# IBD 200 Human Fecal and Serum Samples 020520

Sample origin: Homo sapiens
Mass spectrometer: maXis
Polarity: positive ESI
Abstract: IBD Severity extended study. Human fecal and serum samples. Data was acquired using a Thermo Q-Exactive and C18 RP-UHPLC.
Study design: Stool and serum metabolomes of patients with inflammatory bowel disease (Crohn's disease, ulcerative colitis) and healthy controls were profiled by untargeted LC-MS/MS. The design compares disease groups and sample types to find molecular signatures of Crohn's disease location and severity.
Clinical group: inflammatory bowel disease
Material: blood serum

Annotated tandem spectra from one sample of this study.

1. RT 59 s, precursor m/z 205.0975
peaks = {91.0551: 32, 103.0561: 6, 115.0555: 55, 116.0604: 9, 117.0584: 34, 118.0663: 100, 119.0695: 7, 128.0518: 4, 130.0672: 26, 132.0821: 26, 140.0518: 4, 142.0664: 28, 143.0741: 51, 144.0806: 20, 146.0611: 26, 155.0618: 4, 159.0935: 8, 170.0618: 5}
Ion C11H13N2O2+, likely [M+H]+ of C11H12N2O2; structure open. Likely class: Indoles and derivatives.
Chance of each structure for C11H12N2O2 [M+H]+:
- Tryptophan, NC(Cc1c[nH]c2ccccc12)C(=O)O (0.16)
- something else (0.84)
Assigned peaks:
- 91.0551: C7H7+
- 103.0561: C8H7+
- 115.0555: C9H7+
- 117.0584: C8H7N+•
- 118.0663: C8H8N+
- 130.0672: C9H8N+
- 132.0821: C9H10N+
- 142.0664: C10H8N+
- 143.0741: C10H9N+•
- 146.0611: C9H8NO+
- 159.0935: C10H11N2+
- 170.0618: C11H8NO+

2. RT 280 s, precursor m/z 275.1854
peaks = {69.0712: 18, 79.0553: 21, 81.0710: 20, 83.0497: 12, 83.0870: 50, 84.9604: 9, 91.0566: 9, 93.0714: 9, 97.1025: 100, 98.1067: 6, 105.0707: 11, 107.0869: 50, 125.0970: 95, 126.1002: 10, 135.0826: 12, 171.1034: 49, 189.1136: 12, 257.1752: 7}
Ion C14H27O5+, likely [M+H]+ of C14H26O5; structure open.
Chance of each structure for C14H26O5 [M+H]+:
- neopentyl glycol azelate, CC(C)(CO)COC(=O)CCCCCCCC(=O)O (0.30)
- 9-(5-hydroxypentoxy)-9-oxononanoic acid, O=C(O)CCCCCCCC(=O)OCCCCCO (0.09)
- something else (0.61)
Assigned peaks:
- 69.0712: C5H9+
- 79.0553: C6H7+
- 81.0710: C6H9+
- 83.0497: C5H7O+
- 83.0870: C6H11+
- 93.0714: C7H9+
- 97.1025: C7H13+
- 105.0707: C8H9+
- 107.0869: C8H11+
- 125.0970: C8H13O+
- 135.0826: C9H11O+
- 171.1034: C9H15O3+
- 189.1136: C9H17O4+

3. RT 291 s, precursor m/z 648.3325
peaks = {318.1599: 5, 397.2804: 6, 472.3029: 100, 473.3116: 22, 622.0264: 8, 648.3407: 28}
Ion C32H51NNaO11+, likely [M+Na]+ of C32H51NO11; structure open.
Chance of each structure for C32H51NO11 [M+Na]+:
- Glycochenodeoxycholic acid 3-glucuronide, CC(CCC(=O)NCC(=O)O)C1CCC2C3C(O)CC4CC(OC5OC(C(=O)O)C(O)C(O)C5O)CCC4(C)C3CCC12C (0.14)
- CC(CCC(=O)NCC(=O)O)C1CCC2C3CCC4CC(OC5OC(C(=O)O)C(O)C(O)C5O)CCC4(C)C3CC(O)C12C (in silico) (0.10)
- something else (0.76)
Assigned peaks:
- 473.3116: C23H46NaO8+
- 648.3407: C32H51NNaO11+ precursor

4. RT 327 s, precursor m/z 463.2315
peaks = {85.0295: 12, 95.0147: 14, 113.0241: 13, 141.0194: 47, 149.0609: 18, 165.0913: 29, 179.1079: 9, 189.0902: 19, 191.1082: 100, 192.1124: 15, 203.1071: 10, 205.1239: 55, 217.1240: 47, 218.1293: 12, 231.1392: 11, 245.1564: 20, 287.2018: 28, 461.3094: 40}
Ion formula C25H35O8+; adduct and structure open.
Assigned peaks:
- 85.0295: C4H5O2+
- 95.0147: C5H3O2+
- 113.0241: C5H5O3+
- 141.0194: C6H5O4+
- 149.0609: C9H9O2+
- 179.1079: C11H15O2+
- 191.1082: C12H15O2+
- 203.1071: C13H15O2+
- 205.1239: C13H17O2+
- 217.1240: C14H17O2+
- 231.1392: C15H19O2+
- 245.1564: C16H21O2+
- 287.2018: C19H27O2+

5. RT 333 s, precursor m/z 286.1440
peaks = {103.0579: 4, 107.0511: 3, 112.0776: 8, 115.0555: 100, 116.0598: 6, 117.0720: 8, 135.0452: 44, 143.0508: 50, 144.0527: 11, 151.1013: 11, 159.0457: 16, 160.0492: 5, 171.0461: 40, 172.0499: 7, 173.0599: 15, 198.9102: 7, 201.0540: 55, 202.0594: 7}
Level 2: Piperine | C17H19NO3 | [M+H]+ | C1CCCCN1C(=O)C=CC=Cc1ccc2c(c1)OCO2 Isomers are not excluded.
Assigned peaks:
- 112.0776: C6H10NO+
- 115.0555: C9H7+
- 117.0720: C9H9+
- 135.0452: C8H7O2+
- 143.0508: C10H7O+
- 151.1013: C9H13NO+•
- 159.0457: C10H7O2+
- 171.0461: C11H7O2+

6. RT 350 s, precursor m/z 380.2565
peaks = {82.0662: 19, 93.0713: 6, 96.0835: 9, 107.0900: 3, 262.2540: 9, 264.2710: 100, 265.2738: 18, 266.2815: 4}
Lipid SPBP 18:1;O2 (C18H38NO5P, [M+H]+), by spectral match.
Assigned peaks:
- 82.0662: C5H8N+
- 93.0713: C7H9+

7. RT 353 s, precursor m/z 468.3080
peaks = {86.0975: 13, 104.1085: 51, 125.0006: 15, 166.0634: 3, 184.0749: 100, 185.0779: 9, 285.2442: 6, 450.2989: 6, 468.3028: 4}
LPC 14:0, C22H46NO7P, [M+H]+; lysophosphatidylcholine by its class-specific fragments.
Assigned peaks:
- 86.0975: C5H12N+
- 104.1085: C5H14NO+
- 125.0006: C2H6O4P+
- 285.2442: C17H33O3+

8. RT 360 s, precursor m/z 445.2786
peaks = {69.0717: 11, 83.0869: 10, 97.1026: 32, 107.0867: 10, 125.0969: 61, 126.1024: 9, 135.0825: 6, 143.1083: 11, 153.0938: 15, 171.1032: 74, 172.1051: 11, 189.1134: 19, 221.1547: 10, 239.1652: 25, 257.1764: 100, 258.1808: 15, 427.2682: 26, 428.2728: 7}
Ion C23H41O8+, likely [M+H]+ of C23H40O8; structure open.
Chance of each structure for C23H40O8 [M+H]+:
- CC(C)(COC(=O)CCCCCCCC(=O)O)COC(=O)CCCCCCCC(=O)O (in silico) (0.14)
- O=C(O)CCCCCCCC(=O)OCCCCCOC(=O)CCCCCCCC(=O)O (in silico) (0.04)
- something else (0.82)
Assigned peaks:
- 83.0869: C6H11+
- 97.1026: C7H13+
- 107.0867: C8H11+
- 125.0969: C8H13O+
- 135.0825: C9H11O+
- 143.1083: C8H15O2+
- 171.1032: C9H15O3+
- 189.1134: C9H17O4+
- 221.1547: C14H21O2+
- 239.1652: C14H23O3+
- 257.1764: C14H25O4+

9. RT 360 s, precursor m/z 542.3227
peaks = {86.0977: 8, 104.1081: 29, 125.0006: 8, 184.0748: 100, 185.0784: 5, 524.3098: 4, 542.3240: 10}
Lipid: LPC 20:5 (C28H48NO7P, [M+H]+).
Assigned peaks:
- 86.0977: C5H12N+
- 104.1081: C5H14NO+
- 125.0006: C2H6O4P+
- 542.3240: C28H49NO7P+ precursor

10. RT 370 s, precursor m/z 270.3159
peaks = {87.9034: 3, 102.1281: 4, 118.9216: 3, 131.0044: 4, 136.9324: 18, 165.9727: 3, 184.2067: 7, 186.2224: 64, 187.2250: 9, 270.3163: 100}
Ion formula C18H40N+; adduct and structure open. Likely class: Organonitrogen compounds.
Assigned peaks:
- 102.1281: C6H16N+
- 184.2067: C12H26N+
- 186.2224: C12H28N+
- 270.3163: C18H40N+ precursor

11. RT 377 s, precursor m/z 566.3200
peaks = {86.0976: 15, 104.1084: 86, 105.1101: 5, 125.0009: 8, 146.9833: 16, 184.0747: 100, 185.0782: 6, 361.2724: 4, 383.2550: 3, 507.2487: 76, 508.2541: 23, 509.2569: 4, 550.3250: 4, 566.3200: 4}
Ion formula C28H50NNaO7P+; adduct and structure open. Likely class: Glycerophospholipids.
Assigned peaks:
- 86.0976: C5H12N+
- 104.1084: C5H14NO+
- 146.9833: C2H5NaO4P+

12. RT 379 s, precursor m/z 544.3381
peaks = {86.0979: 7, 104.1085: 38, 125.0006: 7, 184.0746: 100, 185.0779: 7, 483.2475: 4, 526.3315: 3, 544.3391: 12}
Lipid: LPC 20:4 (C28H50NO7P, [M+H]+).
Assigned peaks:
- 86.0979: C5H12N+
- 104.1085: C5H14NO+
- 125.0006: C2H6O4P+
- 544.3391: C28H51NO7P+ precursor

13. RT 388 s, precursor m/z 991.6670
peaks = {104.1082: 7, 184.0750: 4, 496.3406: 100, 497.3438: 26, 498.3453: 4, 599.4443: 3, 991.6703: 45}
Ion formula C48H101N2O14P2+; adduct and structure open.
Assigned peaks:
- 104.1082: C5H14NO+
- 991.6703: C48H101N2O14P2+ precursor

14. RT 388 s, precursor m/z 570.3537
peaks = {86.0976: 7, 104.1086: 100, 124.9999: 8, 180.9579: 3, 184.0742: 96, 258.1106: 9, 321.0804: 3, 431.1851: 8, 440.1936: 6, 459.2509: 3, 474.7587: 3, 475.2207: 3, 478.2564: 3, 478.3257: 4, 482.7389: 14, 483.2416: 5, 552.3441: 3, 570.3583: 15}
lysophosphatidylcholine; LPC 22:5; C30H52NO7P; [M+H]+.
Assigned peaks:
- 86.0976: C5H12N+
- 104.1086: C5H14NO+
- 124.9999: C2H6O4P+
- 570.3583: C30H53NO7P+ precursor

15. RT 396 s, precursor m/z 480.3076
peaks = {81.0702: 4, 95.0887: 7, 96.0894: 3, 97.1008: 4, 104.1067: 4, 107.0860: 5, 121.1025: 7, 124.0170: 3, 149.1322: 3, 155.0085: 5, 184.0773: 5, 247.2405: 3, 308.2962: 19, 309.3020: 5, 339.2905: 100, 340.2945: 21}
[M+H]+ of LPE 18:1, C23H46NO7P (rule-based lipid annotation).
Assigned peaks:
- 81.0702: C6H9+
- 107.0860: C8H11+
- 121.1025: C9H13+
- 308.2962: C20H38NO+
- 339.2905: C21H39O3+

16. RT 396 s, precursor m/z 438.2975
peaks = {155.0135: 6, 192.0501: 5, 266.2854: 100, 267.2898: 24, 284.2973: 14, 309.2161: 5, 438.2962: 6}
Ion C21H45NO6P+, likely [M+H]+ of C21H44NO6P; structure open. Likely class: Glycerophospholipids.
Assigned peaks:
- 266.2854: C18H36N+
- 284.2973: C18H38NO+

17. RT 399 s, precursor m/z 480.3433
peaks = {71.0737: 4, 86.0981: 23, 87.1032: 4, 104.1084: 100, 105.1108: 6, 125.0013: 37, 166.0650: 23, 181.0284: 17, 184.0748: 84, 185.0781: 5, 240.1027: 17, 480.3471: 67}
Ion formula C24H51NO6P+; adduct and structure open. Likely class: Glycerophospholipids.
Assigned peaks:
- 86.0981: C5H12N+
- 104.1084: C5H14NO+
- 125.0013: C2H6O4P+
- 166.0650: C5H13NO3P+
- 181.0284: C5H10O5P+
- 480.3471: C24H51NO6P+ precursor

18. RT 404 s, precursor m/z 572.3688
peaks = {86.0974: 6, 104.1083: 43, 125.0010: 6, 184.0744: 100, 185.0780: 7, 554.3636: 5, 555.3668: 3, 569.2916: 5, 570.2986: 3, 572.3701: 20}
LPC 22:4, C30H54NO7P, [M+H]+; lysophosphatidylcholine by its class-specific fragments.
Assigned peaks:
- 86.0974: C5H12N+
- 104.1083: C5H14NO+
- 125.0010: C2H6O4P+
- 554.3636: C30H53NO6P+
- 572.3701: C30H55NO7P+ precursor

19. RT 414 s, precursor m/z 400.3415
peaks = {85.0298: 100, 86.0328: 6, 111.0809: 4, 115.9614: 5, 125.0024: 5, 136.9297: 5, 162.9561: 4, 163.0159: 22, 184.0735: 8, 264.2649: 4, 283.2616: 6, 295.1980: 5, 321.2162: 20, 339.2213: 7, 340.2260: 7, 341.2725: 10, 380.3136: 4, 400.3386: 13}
Ion formula C23H46NO4+; adduct and structure open.
Assigned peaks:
- 85.0298: C4H5O2+
- 111.0809: C7H11O+
- 341.2725: C20H37O4+

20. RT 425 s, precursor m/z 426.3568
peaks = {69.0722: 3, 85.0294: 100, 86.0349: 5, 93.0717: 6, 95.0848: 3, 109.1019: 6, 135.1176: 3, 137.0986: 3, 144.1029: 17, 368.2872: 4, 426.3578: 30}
Lipid: CAR 18:1 (C25H47NO4, [M+H]+). Double-bond position and branching are not determined.
Assigned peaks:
- 85.0294: C4H5O2+
- 93.0717: C7H9+
- 109.1019: C8H13+
- 144.1029: C7H14NO2+
- 426.3578: C25H48NO4+ precursor

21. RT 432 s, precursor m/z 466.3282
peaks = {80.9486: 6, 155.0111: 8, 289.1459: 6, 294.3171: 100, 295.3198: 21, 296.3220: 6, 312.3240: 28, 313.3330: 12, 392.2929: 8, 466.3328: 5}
[M+H]+ of LPE O-18:1, C23H48NO6P; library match, given at the level the spectrum supports. The chain is known only by its carbons and double bonds.
Assigned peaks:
- 155.0111: C3H8O5P+
- 294.3171: C20H40N+
- 466.3328: C23H49NO6P+ precursor

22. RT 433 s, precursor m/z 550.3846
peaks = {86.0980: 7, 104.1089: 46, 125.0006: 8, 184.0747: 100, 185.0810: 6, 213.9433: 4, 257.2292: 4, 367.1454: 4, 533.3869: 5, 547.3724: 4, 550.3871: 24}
Lipid: LPC 20:1 (C28H56NO7P, [M+H]+). The chain is known only by its carbons and double bonds.
Assigned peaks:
- 86.0980: C5H12N+
- 104.1089: C5H14NO+
- 125.0006: C2H6O4P+
- 550.3871: C28H57NO7P+ precursor

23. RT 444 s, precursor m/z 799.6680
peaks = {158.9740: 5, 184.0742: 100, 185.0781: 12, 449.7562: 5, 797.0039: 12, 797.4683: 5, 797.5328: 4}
[M+H]+ of SM 41:2;O2, C46H91N2O6P (rule-based lipid annotation).

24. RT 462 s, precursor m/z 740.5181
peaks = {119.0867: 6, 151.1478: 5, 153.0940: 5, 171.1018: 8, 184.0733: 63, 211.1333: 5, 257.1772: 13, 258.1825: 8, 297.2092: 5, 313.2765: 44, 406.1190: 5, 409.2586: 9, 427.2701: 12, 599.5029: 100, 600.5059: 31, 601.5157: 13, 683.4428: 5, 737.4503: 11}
Ion formula C41H75NO8P+; adduct and structure open.
Assigned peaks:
- 119.0867: C9H11+
- 257.1772: C14H25O4+
- 297.2092: C17H29O4+
- 313.2765: C19H37O3+

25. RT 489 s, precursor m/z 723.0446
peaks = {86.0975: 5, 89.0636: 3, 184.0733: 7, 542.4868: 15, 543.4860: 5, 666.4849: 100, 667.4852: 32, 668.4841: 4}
Not annotated.

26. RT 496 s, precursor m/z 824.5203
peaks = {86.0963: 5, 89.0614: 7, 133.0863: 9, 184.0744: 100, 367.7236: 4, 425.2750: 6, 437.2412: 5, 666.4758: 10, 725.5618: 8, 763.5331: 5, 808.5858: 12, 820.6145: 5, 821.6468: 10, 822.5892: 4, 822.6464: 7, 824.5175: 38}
Fragments are those of a phosphatidylcholine. Mass fits PC 40:11, C48H74NO8P, as [M+H]+.
Assigned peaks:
- 86.0963: C5H12N+

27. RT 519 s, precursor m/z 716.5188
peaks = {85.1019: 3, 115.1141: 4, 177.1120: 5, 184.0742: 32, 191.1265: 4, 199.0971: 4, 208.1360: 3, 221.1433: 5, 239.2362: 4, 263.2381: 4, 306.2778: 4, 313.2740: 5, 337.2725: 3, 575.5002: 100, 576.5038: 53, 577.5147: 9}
Ion formula C39H75NO8P+; adduct and structure open. Likely class: Glycerophospholipids.
Assigned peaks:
- 576.5038: C36H66NO4+

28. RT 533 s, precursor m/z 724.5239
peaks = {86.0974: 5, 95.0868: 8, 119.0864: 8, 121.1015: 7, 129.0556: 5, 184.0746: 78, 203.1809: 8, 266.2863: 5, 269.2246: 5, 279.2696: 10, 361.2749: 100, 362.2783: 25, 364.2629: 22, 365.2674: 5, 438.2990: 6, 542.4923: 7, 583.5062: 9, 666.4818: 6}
Ion formula C41H75NO7P+; adduct and structure open.
Assigned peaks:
- 86.0974: C5H12N+
- 95.0868: C7H11+
- 119.0864: C9H11+
- 121.1015: C9H13+
- 129.0556: C6H9O3+
- 203.1809: C15H23+
- 266.2863: C18H36N+
- 279.2696: C19H35O+
- 361.2749: C23H37O3+
- 364.2629: C18H39NO4P+
- 438.2990: C21H45NO6P+

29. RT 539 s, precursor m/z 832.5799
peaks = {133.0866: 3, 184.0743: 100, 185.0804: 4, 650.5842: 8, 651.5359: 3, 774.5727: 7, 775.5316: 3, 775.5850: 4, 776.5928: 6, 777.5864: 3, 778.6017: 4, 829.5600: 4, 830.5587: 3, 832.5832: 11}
[M+H]+ of PC 40:7, C48H82NO8P (rule-based lipid annotation).
